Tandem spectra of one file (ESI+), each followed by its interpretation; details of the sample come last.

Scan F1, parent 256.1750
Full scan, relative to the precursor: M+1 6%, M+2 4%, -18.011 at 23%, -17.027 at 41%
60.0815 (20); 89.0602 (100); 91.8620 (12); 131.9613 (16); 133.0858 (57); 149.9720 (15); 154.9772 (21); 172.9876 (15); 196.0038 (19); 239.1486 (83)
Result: Composition C10H26NO6+; not identified further. (p = 0.99). tR 289 s. Collision energy 35.
Annotated peaks: 239.1486 = C10H23O6+; 133.0858 = C6H13O3+; 89.0602 = C4H9O2+

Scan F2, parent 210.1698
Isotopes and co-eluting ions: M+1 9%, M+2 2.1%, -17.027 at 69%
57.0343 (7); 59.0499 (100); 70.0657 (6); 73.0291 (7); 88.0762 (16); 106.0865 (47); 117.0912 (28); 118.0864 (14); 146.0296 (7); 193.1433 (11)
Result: Composition C9H24NO4+; not identified further. Class: Organooxygen compounds. (p = 0.99). tR 321 s. Collision energy 35.
Annotated peaks: 193.1433 = C9H21O4+; 117.0912 = C6H13O2+; 73.0291 = C3H5O2+; 59.0499 = C3H7O+; 57.0343 = C3H5O+

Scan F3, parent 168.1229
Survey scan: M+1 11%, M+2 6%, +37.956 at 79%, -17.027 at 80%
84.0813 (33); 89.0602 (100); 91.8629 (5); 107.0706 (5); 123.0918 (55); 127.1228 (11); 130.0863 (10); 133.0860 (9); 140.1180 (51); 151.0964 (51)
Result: Composition C6H18NO4+; not identified further. Class: Organooxygen compounds. (p = 0.99). tR 322 s. Collision energy 35.
Annotated peaks: 151.0964 = C6H15O4+; 133.0860 = C6H13O3+; 107.0706 = C4H11O3+; 89.0602 = C4H9O2+

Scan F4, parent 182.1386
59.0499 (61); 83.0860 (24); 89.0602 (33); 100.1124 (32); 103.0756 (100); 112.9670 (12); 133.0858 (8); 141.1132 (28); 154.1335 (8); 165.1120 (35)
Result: Composition C7H20NO4+; not identified further. Class: Organooxygen compounds. (p = 1.00). tR 348 s. Collision energy 35.
Annotated peaks: 165.1120 = C7H17O4+; 133.0858 = C6H13O3+; 103.0756 = C5H11O2+; 89.0602 = C4H9O2+; 83.0860 = C6H11+; 59.0499 = C3H7O+

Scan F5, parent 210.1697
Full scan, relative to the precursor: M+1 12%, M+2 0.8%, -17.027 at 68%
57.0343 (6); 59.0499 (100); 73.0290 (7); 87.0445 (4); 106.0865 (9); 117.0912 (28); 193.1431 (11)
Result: Likely formula C9H20O4 ([M+NH4]+, ion C9H24NO4+). Class: Organooxygen compounds. (p = 0.99). tR 366 s. Collision energy 35.
Annotated peaks: 193.1431 = C9H21O4+; 117.0912 = C6H13O2+; 87.0445 = C4H7O2+; 73.0290 = C3H5O2+; 59.0499 = C3H7O+; 57.0343 = C3H5O+

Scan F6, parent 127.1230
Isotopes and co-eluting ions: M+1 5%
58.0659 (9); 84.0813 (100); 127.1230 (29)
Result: Composition C7H15N2+; not identified further. (p = 0.99). tR 387 s. Collision energy 35.
Annotated peaks: 127.1230 = precursor; 84.0813 = C5H10N+; 58.0659 = C3H8N+

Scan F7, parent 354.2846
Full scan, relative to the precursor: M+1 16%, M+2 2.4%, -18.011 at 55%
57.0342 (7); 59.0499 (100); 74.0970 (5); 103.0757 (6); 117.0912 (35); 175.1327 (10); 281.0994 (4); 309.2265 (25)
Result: Likely formula C17H36O6 ([M+NH4]+, ion C17H40NO6+). Class: Organooxygen compounds. (p = 0.96). tR 387 s. Collision energy 35.
Structure candidates for C17H36O6 [M+NH4]+, most likely first: 0.46 CCOCC(C)OCC(C)OCC(C)OCC(C)OCC(C)O; 0.29 CCOC(C)COC(C)COC(C)COC(C)COC(C)CO; 0.25 none of these
Annotated peaks: 175.1327 = C9H19O3+; 117.0912 = C6H13O2+; 103.0757 = C5H11O2+; 59.0499 = C3H7O+; 57.0342 = C3H5O+

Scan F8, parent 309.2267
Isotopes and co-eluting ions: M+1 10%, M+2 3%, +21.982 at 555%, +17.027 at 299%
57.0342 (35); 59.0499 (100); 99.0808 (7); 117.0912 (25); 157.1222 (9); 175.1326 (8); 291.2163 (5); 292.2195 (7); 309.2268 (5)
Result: Composition C15H33O6+; not identified further. Class: Organooxygen compounds. (p = 1.00) Co-elutes with F7, which gives this ion as a fragment: possibly formed in the source. tR 387 s. Collision energy 35.
Annotated peaks: 309.2268 = precursor; 291.2163 = C15H31O5+; 175.1326 = C9H19O3+; 157.1222 = C9H17O2+; 117.0912 = C6H13O2+; 99.0808 = C6H11O+; 59.0499 = C3H7O+; 57.0342 = C3H5O+

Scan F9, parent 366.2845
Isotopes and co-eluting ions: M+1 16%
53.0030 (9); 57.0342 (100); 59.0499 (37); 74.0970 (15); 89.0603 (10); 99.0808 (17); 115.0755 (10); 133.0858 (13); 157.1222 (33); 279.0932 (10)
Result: Likely formula C18H36O6 ([M+NH4]+, ion C18H40NO6+). (p = 0.94). tR 388 s. Collision energy 35.
Structure candidates for C18H36O6 [M+NH4]+, most likely first: 0.38 C=CCOCC(C)OCC(C)OCC(C)OCC(C)OCC(C)O; 0.17 C=CCOC(C)COC(C)COC(C)COC(C)COC(C)CO; 0.16 CC1COC(C)COC(C)COC(C)COC(C)COC(C)CO1; 0.29 none of these
Annotated peaks: 157.1222 = C9H17O2+; 133.0858 = C6H13O3+; 115.0755 = C6H11O2+; 99.0808 = C6H11O+; 89.0603 = C4H9O2+; 59.0499 = C3H7O+; 57.0342 = C3H5O+; 53.0030 = C3HO+

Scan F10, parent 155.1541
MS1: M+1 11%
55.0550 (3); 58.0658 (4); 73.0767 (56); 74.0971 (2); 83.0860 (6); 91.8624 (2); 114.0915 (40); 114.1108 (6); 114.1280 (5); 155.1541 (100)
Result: Composition C9H19N2+; not identified further. (p = 0.99). tR 389 s. Collision energy 35.
Structure candidates for C9H18N2 [M+H]+, most likely first: 0.07 N'-cyclohexyl-N,N-dimethylmethanimidamide, CN(C)C=NC1CCCCC1; 0.07 N'-cyclohexylpropanimidamide, CCC(N)=NC1CCCCC1; 0.03 N-cyclohexyl-N-methylethanimidamide, CC(=N)N(C)C1CCCCC1; 0.83 none of these
Annotated peaks: 155.1541 = precursor; 114.1280 = C7H16N+; 83.0860 = C6H11+; 74.0971 = C4H12N+; 73.0767 = C3H9N2+; 58.0658 = C3H8N+; 55.0550 = C4H7+

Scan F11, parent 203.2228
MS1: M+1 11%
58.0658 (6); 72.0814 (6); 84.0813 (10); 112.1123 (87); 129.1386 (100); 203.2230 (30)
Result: Spermine, C10H26N4, [M+H]+, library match (level 2). SMILES NCCCNCCCCNCCCN. tR 537 s. Collision energy 35.
Annotated peaks: 203.2230 = precursor; 129.1386 = C7H17N2+ (piece *CCCCNCCCN); 84.0813 = C5H10N+; 72.0814 = C4H10N+; 58.0658 = C3H8N+

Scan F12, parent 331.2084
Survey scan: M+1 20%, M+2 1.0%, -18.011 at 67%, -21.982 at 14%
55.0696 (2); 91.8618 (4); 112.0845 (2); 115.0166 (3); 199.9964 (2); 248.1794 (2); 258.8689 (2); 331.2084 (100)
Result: Unknown. tR 758 s. Collision energy 35.

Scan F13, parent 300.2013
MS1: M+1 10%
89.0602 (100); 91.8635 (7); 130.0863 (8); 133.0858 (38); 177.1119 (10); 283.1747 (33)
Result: Best structure, with high confidence: Hexaethylene glycol, OCCOCCOCCOCCOCCOCCO (C12H26O7, [M+NH4]+). Class: Organooxygen compounds. (p = 0.93). tR 856 s. Collision energy 35.
Structure candidates for C12H26O7 [M+NH4]+, most likely first: 0.93 Hexaethylene glycol, OCCOCCOCCOCCOCCOCCO; 0.07 none of these
Annotated peaks: 283.1747 = C12H27O7+; 133.0858 = C6H13O3+ (piece *CCOCCOCCO); 89.0602 = C4H9O2+ (piece *CCOCCO)

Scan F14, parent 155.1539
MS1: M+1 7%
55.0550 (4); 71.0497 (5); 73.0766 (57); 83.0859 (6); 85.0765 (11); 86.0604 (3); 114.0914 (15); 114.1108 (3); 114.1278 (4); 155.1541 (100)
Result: Composition C9H19N2+; not identified further. (p = 0.99). tR 883 s. Collision energy 35.
Structure candidates for C9H18N2 [M+H]+, most likely first: 0.07 N'-cyclohexyl-N,N-dimethylmethanimidamide, CN(C)C=NC1CCCCC1; 0.07 N'-cyclohexylpropanimidamide, CCC(N)=NC1CCCCC1; 0.03 N-cyclohexyl-N-methylethanimidamide, CC(=N)N(C)C1CCCCC1; 0.83 none of these
Annotated peaks: 155.1541 = precursor; 114.1278 = C7H16N+; 85.0765 = C4H9N2+; 83.0859 = C6H11+; 73.0766 = C3H9N2+; 55.0550 = C4H7+

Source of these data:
Instrument: Thermo Q Exactive Orbitrap
Run details: run type: blank
Study: Metabolomic analysis of Axon Regeneration in Xenopus laevis Retina
Accession: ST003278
